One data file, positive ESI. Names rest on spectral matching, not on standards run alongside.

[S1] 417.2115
peak 81.0705 12 <C6H9+>
peak 85.0289 19 <C4H5O2+>
peak 123.0806 65 <C8H11O+>
peak 135.0804 99 <C9H11O+>
peak 167.0702 93 <C9H11O3+>
peak 173.0596 13 <C11H9O2+>
peak 177.1273 13 <C12H17O+>
peak 181.0499 30 <C9H9O4+>
peak 181.0857 100 <C10H13O3+>
peak 183.1016 67 <C10H15O3+>
peak 237.1483 66 <C14H21O3+>
peak 255.0649 50
peak 387.1423 11
peak 399.1070 25
Call: Ion C20H33O9+, likely [M+H]+ of C20H32O9; structure open. CE 27.5.

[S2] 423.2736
peak 67.0550 100 <C5H7+>
peak 79.0548 18 <C6H7+>
peak 81.0705 46 <C6H9+>
peak 91.0547 13 <C7H7+>
peak 93.0704 26 <C7H9+>
peak 107.0859 14 <C8H11+>
peak 109.1014 57 <C8H13+>
peak 149.0234 22 <C8H5O3+>
peak 149.1325 17 <C11H17+>
peak 150.0265 15
peak 173.1172 17 <C9H17O3+>
peak 193.0495 28 <C10H9O4+>
peak 194.0529 18
peak 257.2664 14
Call: The ion is C24H39O6+. Class: Fatty Acyls. CE 27.5.

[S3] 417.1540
peak 107.0494 4
peak 115.0543 4
peak 117.0701 5 <C9H9+>
peak 123.0442 7 <C7H7O2+>
peak 145.0647 10 <C10H9O+>
peak 167.0703 100 <C9H11O3+>
peak 173.0597 15 <C11H9O2+>
peak 181.0494 32 <C9H9O4+>
peak 191.0701 5 <C11H11O3+>
peak 205.0865 3
peak 233.0808 7 <C13H13O4+>
peak 235.0961 3
peak 387.1436 13 <C21H23O7+>
peak 417.1544 23 <C22H25O8+ precursor>
Call: The ion is C22H25O8+. Class: Furanoid lignans. CE 27.5.
Possible structures for C22H26O9 [M+H-H2O]+ (probability): 34% Ciwujiatone, COc1cc(C(=O)C2COC(c3cc(OC)c(O)c(OC)c3)C2CO)cc(OC)c1O | 66% not listed

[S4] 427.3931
peak 67.0550 30 <C5H7+>
peak 69.0706 52 <C5H9+>
peak 81.0705 100 <C6H9+>
peak 93.0704 43 <C7H9+>
peak 95.0860 94 <C7H11+>
peak 107.0859 48 <C8H11+>
peak 109.1015 77 <C8H13+>
peak 119.0857 24 <C9H11+>
peak 121.1014 41 <C9H13+>
peak 123.1170 44 <C9H15+>
peak 135.1168 30 <C10H15+>
peak 137.1324 27 <C10H17+>
peak 149.1325 27 <C11H17+>
peak 427.3933 59 <C30H51O+ precursor>
Call: Ion C30H51O+, likely [M+H]+ of C30H50O; structure open. Class: Prenol lipids. CE 27.5.
Possible structures for C30H50O [M+H]+ (probability): 48% Friedelin, CC1C(=O)CCC2C1(C)CCC1C2(C)CCC2(C)C3CC(C)(C)CCC3(C)CCC12C | 8% Germanicol, CC1(C)C=C2C3CCC4C5(C)CCC(O)C(C)(C)C5CCC4(C)C3(C)CCC2(C)CC1 | 5% CC1C(=O)CCC2C1(C)CCC1(C)C3(C)CCC4(C)CCC(C)(C)CC4C3CCC21C | 3% CC1CC(C)(C)CC2C1CCC1(C)C3CCC4(C)C(C)C(=O)CCC4C3(C)CCC21C | 36% not listed

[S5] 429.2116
peak 57.0343 16 <C3H5O+>
peak 69.0343 30 <C4H5O+>
peak 81.0342 81 <C5H5O+>
peak 81.0705 15 <C6H9+>
peak 83.0497 22 <C5H7O+>
peak 83.0862 18 <C6H11+>
peak 85.0289 23 <C4H5O2+>
peak 91.0543 13 <C7H7+>
peak 95.0496 15 <C6H7O+>
peak 97.0288 51 <C5H5O2+>
peak 147.1169 15 <C11H15+>
peak 193.1224 53 <C12H17O2+>
peak 211.1328 100 <C12H19O3+>
peak 429.2124 51 <C21H33O9+ precursor>
Call: The ion is C21H33O9+. CE 27.5.

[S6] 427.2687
peak 55.0551 100 <C4H7+>
peak 67.0550 48 <C5H7+>
peak 79.0549 77 <C6H7+>
peak 81.0341 95 <C5H5O+>
peak 81.0705 73 <C6H9+>
peak 83.0861 54 <C6H11+>
peak 97.1017 60 <C7H13+>
peak 125.0963 55 <C8H13O+>
peak 147.1167 39 <C11H15+>
peak 193.1223 98 <C12H17O2+>
peak 211.1327 78 <C12H19O3+>
peak 267.1598 37 <C15H23O4+>
peak 409.2581 40 <C23H37O6+>
peak 427.2685 96 <C23H39O7+ precursor>
Call: The ion is C23H39O7+. CE 27.5.

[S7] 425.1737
peak 91.0547 9 <C7H7+>
peak 119.0494 22 <C8H7O+>
peak 147.0440 100 <C9H7O2+>
peak 149.0742 8 <C5H13N2OS+>
peak 218.0813 13 <C12H12NO3+>
peak 261.1269 9
peak 295.1113 11 <C14H19N2O3S+>
peak 407.1633 9 <C20H27N2O5S+>
Call: Ion C20H29N2O6S+, likely [M+H]+ of C20H28N2O6S; structure open. CE 27.5.
Possible structures for C20H28N2O6S [M+H]+ (probability): 17% CC(C)(CO)C(O)C(=O)NCCC(=O)NCCSC(=O)C=Cc1ccc(O)cc1 (in silico) | 83% not listed

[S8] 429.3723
peak 57.0707 18 <C4H9+>
peak 70.0324 8
peak 71.0862 11 <C5H11+>
peak 81.0705 7 <C6H9+>
peak 85.1018 8 <C6H13+>
peak 95.0860 7 <C7H11+>
peak 137.0959 12 <C9H13O+>
peak 149.0960 17 <C10H13O+>
peak 163.1118 19 <C11H15O+>
peak 165.0910 100 <C10H13O2+>
peak 177.0900 14
peak 191.1055 12
peak 205.1221 10 <C13H17O2+>
peak 429.3716 22 <C29H49O2+ precursor>
Call: The ion is C29H49O2+. CE 27.5.
Possible structures for C29H48O2 [M+H]+ (probability): 26% Cc1c(C)c2c(c(C)c1O)CCC(C)(C=CCC(C)CCCC(C)CCCC(C)C)O2 | 74% not listed

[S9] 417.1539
peak 107.0495 4 <C7H7O+>
peak 115.0545 4
peak 117.0701 5 <C9H9+>
peak 123.0442 8 <C7H7O2+>
peak 145.0648 9 <C10H9O+>
peak 167.0703 100 <C9H11O3+>
peak 173.0597 14 <C11H9O2+>
peak 181.0494 29 <C9H9O4+>
peak 191.0701 4 <C11H11O3+>
peak 205.0861 3
peak 233.0807 8 <C13H13O4+>
peak 235.0962 4
peak 387.1436 12 <C21H23O7+>
peak 417.1549 21 <C22H25O8+ precursor>
Call: The ion is C22H25O8+. Class: Furanoid lignans. CE 27.5.
Possible structures for C22H26O9 [M+H-H2O]+ (probability): 34% Ciwujiatone, COc1cc(C(=O)C2COC(c3cc(OC)c(O)c(OC)c3)C2CO)cc(OC)c1O | 66% not listed

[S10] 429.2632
peak 81.0705 15 <C6H9+>
peak 91.0546 13 <C7H7+>
peak 93.0704 11 <C7H9+>
peak 95.0860 16 <C7H11+>
peak 105.0702 19 <C8H9+>
peak 119.0858 16 <C9H11+>
peak 131.0492 24 <C9H7O+>
peak 181.0858 12 <C10H13O3+>
peak 203.1795 21 <C15H23+>
peak 207.0651 27 <C11H11O4+>
peak 219.0808 28 <C16H11O+>
peak 383.2580 100 <C25H35O3+>
peak 411.2530 16 <C26H35O4+>
peak 429.2628 13 <C26H37O5+ precursor>
Call: The ion is C26H37O5+. CE 27.5.

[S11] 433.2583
peak 55.0550 29 <C4H7+>
peak 67.0550 39 <C5H7+>
peak 79.0549 44 <C6H7+>
peak 81.0705 32 <C6H9+>
peak 91.0547 40 <C7H7+>
peak 93.0703 31 <C7H9+>
peak 95.0496 31 <C6H7O+>
peak 105.0702 31 <C8H9+>
peak 131.0856 27 <C10H11+>
peak 167.0339 26 <C8H7O4+>
peak 271.0963 54
peak 341.2108 100 <C22H29O3+>
peak 415.2469 34
peak 433.2571 58 <C25H37O6+ precursor>
Call: The ion is C25H37O6+. CE 27.5.

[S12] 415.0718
peak 97.0289 20 <C5H5O2+>
peak 119.0191 45
peak 131.0191 21
peak 145.0345 30
peak 153.0182 25 <C5H7F2OS+>
peak 161.0295 23 <C9H7NS+•>
peak 173.0297 21
peak 185.0294 28
peak 211.0090 37
peak 245.0507 77
peak 247.0300 25
peak 263.0620 27
peak 355.0508 100 <C19H10F3N2S+>
peak 373.0614 51 <C19H12F3N2OS+>
Call: Level 4: C21H13F3N2O2S | [M+H]+. CE 27.5.

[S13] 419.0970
peak 73.0291 11 <C3H5O2+>
peak 153.0181 4 <C7H5O4+>
peak 287.0547 100 <C15H11O6+>
peak 288.0583 3
Call: Neutral formula C20H18O10 ([M+H]+); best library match Kaempferol-3-O-arabinoside, SMILES O=c1c(OC2OCC(O)C(O)C2O)c(-c2ccc(O)cc2)oc2cc(O)cc(O)c12. No standard was run, so an isomer is possible. Belongs to Flavonoids. CE 27.5.

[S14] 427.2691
peak 55.0551 87 <C4H7+>
peak 67.0551 43 <C5H7+>
peak 79.0549 65 <C6H7+>
peak 81.0341 91 <C5H5O+>
peak 81.0705 50 <C6H9+>
peak 83.0861 49 <C6H11+>
peak 91.0547 34 <C7H7+>
peak 97.1017 53 <C7H13+>
peak 125.0963 38 <C8H13O+>
peak 193.1222 100 <C12H17O2+>
peak 211.1330 74 <C12H19O3+>
peak 267.1587 39 <C15H23O4+>
peak 409.2582 36 <C23H37O6+>
peak 427.2707 62 <C23H39O7+ precursor>
Call: The ion is C23H39O7+. CE 27.5.

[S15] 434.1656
peak 69.0342 10 <C4H5O+>
peak 81.0341 7 <C5H5O+>
peak 99.0445 6 <C5H7O2+>
peak 118.0652 7 <C8H8N+>
peak 120.0445 15 <C7H6NO+>
peak 122.0603 7 <C7H8NO+>
peak 132.0444 41 <C8H6NO+>
peak 134.0599 6 <C8H8NO+>
peak 150.0550 30 <C8H8NO2+>
peak 172.0757 11 <C11H10NO+>
peak 200.0714 5 <C12H10NO2+>
peak 218.0813 18 <C12H12NO3+>
peak 254.1024 9 <C12H16NO5+>
peak 272.1128 100 <C12H18NO6+>
Call: Ion C18H28NO11+, likely [M+H]+ of C18H27NO11; structure open. CE 27.5.
Possible structures for C18H27NO11 [M+H]+ (probability): 11% O=C(O)c1ccccc1NCC(O)C(OC1OC(CO)C(O)C(O)C1O)C(O)CO (in silico) | 6% O=C(O)c1ccccc1NCC(O)C(O)C(O)COC1OC(CO)C(O)C(O)C1O (in silico) | 3% O=C(O)c1ccccc1NCC(O)C(O)C(CO)OC1OC(CO)C(O)C(O)C1O (in silico) | 80% not listed

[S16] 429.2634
peak 81.0705 18 <C6H9+>
peak 95.0860 24 <C7H11+>
peak 105.0702 27 <C8H9+>
peak 119.0857 25 <C9H11+>
peak 137.0596 37 <C8H9O2+>
peak 147.1166 30 <C11H15+>
peak 179.0702 25 <C10H11O3+>
peak 181.0858 27 <C10H13O3+>
peak 203.1793 38 <C15H23+>
peak 207.0652 100 <C11H11O4+>
peak 225.0757 23 <C11H13O5+>
peak 249.0757 20 <C13H13O5+>
peak 383.2579 25 <C25H35O3+>
peak 411.2526 39 <C26H35O4+>
Call: The ion is C26H37O5+. CE 27.5.

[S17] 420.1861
peak 69.9292 8
peak 85.0289 24 <C4H5O2+>
peak 86.0969 9
peak 97.0288 7 <C5H5O2+>
peak 117.0703 10 <C9H9+>
peak 131.0491 24 <C9H7O+>
peak 137.0597 100 <C8H9O2+>
peak 139.0389 14 <C7H7O3+>
peak 145.0646 26 <C10H9O+>
peak 163.0752 69 <C10H11O2+>
peak 177.0910 30 <C11H13O2+>
peak 205.0859 59 <C12H13O3+>
peak 223.0962 67 <C12H15O4+>
peak 241.1072 13 <C12H17O5+>
Call: The ion is C18H30NO10+. CE 27.5.

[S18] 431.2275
peak 61.0292 55 <C2H5O2+>
peak 67.0550 75 <C5H7+>
peak 69.0343 28 <C4H5O+>
peak 79.0548 39 <C6H7+>
peak 81.0705 100 <C6H9+>
peak 85.0290 56 <C4H5O2+>
peak 93.0703 66 <C7H9+>
peak 97.0288 46 <C5H5O2+>
peak 107.0859 32 <C8H11+>
peak 127.0390 32 <C6H7O3+>
peak 149.1325 71 <C11H17+>
peak 159.1169 28 <C12H15+>
peak 195.1380 47 <C12H19O2+>
peak 269.1745 90 <C15H25O4+>
Call: The ion is C21H35O9+. CE 27.5.

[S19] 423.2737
peak 55.0551 12 <C4H7+>
peak 67.0550 100 <C5H7+>
peak 79.0549 19 <C6H7+>
peak 81.0705 46 <C6H9+>
peak 83.0862 12 <C6H11+>
peak 91.0547 14 <C7H7+>
peak 93.0704 24 <C7H9+>
peak 95.0860 13 <C7H11+>
peak 107.0858 15 <C8H11+>
peak 109.1015 55 <C8H13+>
peak 149.1324 15 <C11H17+>
peak 173.1172 20 <C9H17O3+>
peak 195.1378 11 <C12H19O2+>
peak 423.2738 50 <C24H39O6+ precursor>
Call: The ion is C24H39O6+. Class: Fatty Acyls. CE 27.5.

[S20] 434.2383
peak 74.0969 5
peak 107.0860 8 <C8H11+>
peak 121.1013 8 <C9H13+>
peak 135.0805 13 <C9H11O+>
peak 149.0958 7 <C10H13O+>
peak 163.1475 8 <C12H19+>
peak 173.1328 5 <C13H17+>
peak 181.0493 10 <C9H9O4+>
peak 191.1430 24 <C13H19O+>
peak 195.1378 15 <C12H19O2+>
peak 209.1536 9 <C13H21O2+>
peak 219.1379 40 <C14H19O2+>
peak 237.1484 100 <C14H21O3+>
peak 255.1588 26 <C14H23O4+>
Call: Ion C20H36NO9+, likely [M+NH4]+ of C20H32O9; structure open. CE 27.5.

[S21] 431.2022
peak 69.0344 4 <C4H5O+>
peak 91.0577 3
peak 160.0995 24 <C10H12N2+•>
peak 161.1078 6 <C10H13N2+>
peak 173.1072 10 <C11H13N2+>
peak 187.0867 4 <C11H11N2O+>
peak 189.1022 68 <C11H13N2O+>
peak 219.1131 8 <C12H15N2O2+>
peak 243.1133 3
peak 323.1599 65 <C16H23N2O5+>
peak 353.1705 11 <C17H25N2O6+>
peak 377.1707 3 <C19H25N2O6+>
peak 413.1913 19 <C19H29N2O8+>
peak 431.2024 100 <C19H31N2O9+ precursor>
Call: Tentative composition C19H31N2O9+. CE 27.5.

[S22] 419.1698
peak 55.0186 48 <C3H3O+>
peak 79.0549 15 <C6H7+>
peak 91.0549 19 <C7H7+>
peak 103.0545 22 <C8H7+>
peak 105.0701 19 <C8H9+>
peak 107.0495 17 <C7H7O+>
peak 131.0489 23 <C9H7O+>
peak 163.0754 15 <C10H11O2+>
peak 167.0703 87 <C9H11O3+>
peak 177.0544 50 <C10H9O3+>
peak 181.0495 100 <C9H9O4+>
peak 191.0701 82 <C11H11O3+>
peak 209.0809 71 <C11H13O4+>
peak 330.1094 24 <C18H18O6+•>
Call: The ion is C22H27O8+. CE 27.5.
Possible structures (probability): 13% syringaresinol, COc1cc(C2OCC3C(c4cc(OC)c(O)c(OC)c4)OCC23)cc(OC)c1O as [M+H]+ | 4% COc1cc(C(O)C(CO)Oc2c(OC)cc(C=CCO)cc2OC)cc(OC)c1O as [M+H-H2O]+ | 4% COc1cc(C2OC(c3cc(OC)c(O)c(OC)c3)C(CO)C2CO)cc(OC)c1O as [M+H-H2O]+ | 79% not listed

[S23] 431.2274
peak 61.0292 71 <C2H5O2+>
peak 67.0550 85 <C5H7+>
peak 69.0342 35 <C4H5O+>
peak 79.0548 47 <C6H7+>
peak 81.0705 100 <C6H9+>
peak 85.0290 61 <C4H5O2+>
peak 91.0395 37 <C3H7O3+>
peak 93.0703 75 <C7H9+>
peak 97.0289 52 <C5H5O2+>
peak 107.0859 44 <C8H11+>
peak 127.0391 36 <C6H7O3+>
peak 149.1324 93 <C11H17+>
peak 195.1380 52 <C12H19O2+>
peak 269.1745 93 <C15H25O4+>
Call: The ion is C21H35O9+. CE 27.5.

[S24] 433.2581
peak 55.0551 35 <C4H7+>
peak 67.0550 41 <C5H7+>
peak 79.0548 48 <C6H7+>
peak 81.0705 32 <C6H9+>
peak 91.0547 39 <C7H7+>
peak 93.0704 34 <C7H9+>
peak 95.0496 31 <C6H7O+>
peak 97.1016 23 <C7H13+>
peak 105.0703 24 <C8H9+>
peak 131.0854 26 <C10H11+>
peak 323.2008 25 <C22H27O2+>
peak 341.2111 100 <C22H29O3+>
peak 415.2475 36 <C25H35O5+>
peak 433.2580 66 <C25H37O6+ precursor>
Call: The ion is C25H37O6+. CE 27.5.

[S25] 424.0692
peak 88.0398 9 <C3H6NO2+>
peak 153.0181 100 <C7H5O4+>
peak 155.0160 15 <C7H7O2S+>
peak 165.0007 5 <C8H5O2S+>
peak 194.0269 18 <C9H8NO2S+>
peak 194.0448 5 <C9H8NO4+>
peak 240.0322 50 <C10H10NO4S+>
peak 271.0056 13
peak 272.0579 5
peak 279.0321 5 <C13H11O5S+>
peak 307.0269 6 <C14H11O6S+>
peak 317.0114 30 <C15H9O6S+>
peak 319.0268 10 <C15H11O6S+>
peak 406.0594 7 <C18H16NO8S+>
Call: Ion C18H18NO9S+, likely [M+H]+ of C18H17NO9S; structure open. CE 27.5.
Possible structures for C18H17NO9S [M+H]+ (probability): 11% NC(CSc1c(C2Oc3cc(O)cc(O)c3C(=O)C2O)ccc(O)c1O)C(=O)O (in silico) | 3% NC(CSc1cc(C2Oc3cc(O)cc(O)c3C(=O)C2O)cc(O)c1O)C(=O)O (in silico) | 86% not listed

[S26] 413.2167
peak 57.0344 25 <C3H5O+>
peak 67.0550 38 <C5H7+>
peak 69.0342 40 <C4H5O+>
peak 81.0341 60 <C5H5O+>
peak 81.0706 59 <C6H9+>
peak 83.0496 23 <C5H7O+>
peak 85.0291 21 <C4H5O2+>
peak 93.0703 32 <C7H9+>
peak 95.0861 21 <C7H11+>
peak 97.0288 31 <C5H5O2+>
peak 149.1322 29 <C11H17+>
peak 159.1173 21 <C12H15+>
peak 195.1378 32 <C12H19O2+>
peak 413.2173 100 <C21H33O8+ precursor>
Call: The ion is C21H33O8+. CE 27.5.

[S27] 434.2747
peak 79.0551 33 <C6H7+>
peak 81.0703 37 <C6H9+>
peak 91.0547 39 <C7H7+>
peak 93.0704 25 <C7H9+>
peak 95.0860 35 <C7H11+>
peak 105.0703 54 <C8H9+>
peak 107.0857 26 <C8H11+>
peak 133.1012 100 <C10H13+>
peak 143.1066 49 <C8H15O2+>
peak 145.1009 24 <C11H13+>
peak 167.1429 25 <C11H19O+>
peak 181.0491 27 <C9H9O4+>
peak 219.1742 56 <C15H23O+>
peak 272.0632 63
Call: The ion is C21H40NO8+. CE 27.5.

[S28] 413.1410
peak 85.0765 3
peak 120.0658 8 <C4H10NO3+>
peak 136.0618 100 <C5H6N5+>
peak 139.0390 3
peak 153.0180 6
peak 162.0410 57 <C6H4N5O+>
peak 281.0991 50 <C10H13N6O4+>
peak 413.1412 21 <C15H21N6O8+ precursor>
Call: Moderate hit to N6-Threonylcarbamoyladenosine, C1(O)C(O)C(CO)OC1n1cnc2c(NC(=O)NC(C(=O)O)C(C)O)ncnc21; C15H20N6O8 as [M+H]+. The formula is firmer than the structure. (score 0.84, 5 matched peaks). CE 27.5.

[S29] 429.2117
peak 57.0343 17 <C3H5O+>
peak 69.0342 31 <C4H5O+>
peak 81.0341 81 <C5H5O+>
peak 81.0704 19 <C6H9+>
peak 83.0497 26 <C5H7O+>
peak 83.0861 18 <C6H11+>
peak 85.0290 22 <C4H5O2+>
peak 95.0496 18 <C6H7O+>
peak 97.0288 48 <C5H5O2+>
peak 105.0703 16 <C8H9+>
peak 127.0390 15 <C6H7O3+>
peak 193.1222 58 <C12H17O2+>
peak 211.1327 100 <C12H19O3+>
peak 429.2118 60 <C21H33O9+ precursor>
Call: The ion is C21H33O9+. CE 27.5.

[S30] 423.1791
peak 61.0114 8 <C2H5S+>
peak 72.0451 16 <C3H6NO+>
peak 78.0378 22 <C2H8NS+>
peak 85.0290 11 <C4H5O2+>
peak 102.0376 29 <C4H8NS+>
peak 103.0393 17 <C4H7O3+>
peak 120.0480 8 <C4H10NOS+>
peak 126.0550 21 <C6H8NO2+>
peak 131.0637 15 <C5H11N2S+>
peak 132.0481 14 <C5H10NOS+>
peak 149.0743 56 <C5H13N2OS+>
peak 180.0655 13 <C9H10NO3+>
peak 293.1163 100 <C11H21N2O5S+>
peak 405.1696 35 <C17H29N2O7S+>
Call: Ion C17H31N2O8S+, likely [M+H]+ of C17H30N2O8S; structure open. CE 27.5.
Possible structures for C17H30N2O8S [M+H]+ (probability): 11% CC(C)(CO)C(O)C(=O)NCCC(=O)NCCSC(=O)CC(O)CCC(=O)O | 5% CC(O)(CC(=O)O)CC(=O)SCCNC(=O)CCNC(=O)C(O)C(C)(C)CO (in silico) | 84% not listed

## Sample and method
Source given for the study: Morella rubra
Instrument: Q Exactive
Data set: Reference metabolome of Morella rubra, several tissues, redundant spectra removed
